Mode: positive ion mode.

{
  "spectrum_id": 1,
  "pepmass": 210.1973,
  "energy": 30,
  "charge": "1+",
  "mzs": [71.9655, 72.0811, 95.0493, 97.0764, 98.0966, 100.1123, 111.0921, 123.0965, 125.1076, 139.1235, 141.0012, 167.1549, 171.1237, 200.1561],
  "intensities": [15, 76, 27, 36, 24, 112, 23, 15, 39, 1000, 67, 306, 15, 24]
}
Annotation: Composition C12H24N3+; not identified further. It comes off at 463 s.
Peak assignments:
m/z 167.1549 C10H19N2+
m/z 139.1235 C8H15N2+
m/z 100.1123 C6H14N+
m/z 72.0811 C4H10N+

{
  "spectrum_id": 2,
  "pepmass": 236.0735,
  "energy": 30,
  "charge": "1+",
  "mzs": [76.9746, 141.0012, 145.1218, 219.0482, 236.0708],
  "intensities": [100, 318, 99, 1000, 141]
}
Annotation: Composition C12H14NO2S+; not identified further. It comes off at 463 s.
Peak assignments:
m/z 219.0482 C12H11O2S+
m/z 141.0012 C6H5O2S+

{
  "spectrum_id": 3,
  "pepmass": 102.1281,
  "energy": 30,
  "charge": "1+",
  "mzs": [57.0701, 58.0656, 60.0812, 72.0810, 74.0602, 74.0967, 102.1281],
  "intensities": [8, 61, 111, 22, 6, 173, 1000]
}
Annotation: Composition C6H16N+; not identified further. Likely class: Organonitrogen compounds. It comes off at 464 s.
Peak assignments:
m/z 102.1281 C6H16N+ precursor
m/z 74.0967 C4H12N+
m/z 72.0810 C4H10N+
m/z 60.0812 C3H10N+
m/z 58.0656 C3H8N+
m/z 57.0701 C4H9+

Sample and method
Instrument: Thermo Q Exactive Plus Orbitrap
Study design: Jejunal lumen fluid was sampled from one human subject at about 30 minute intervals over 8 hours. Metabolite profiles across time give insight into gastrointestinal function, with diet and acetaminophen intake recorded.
Run type: pooled QC
Method: HILIC, positive mode
Sample: material: Jejunum
Data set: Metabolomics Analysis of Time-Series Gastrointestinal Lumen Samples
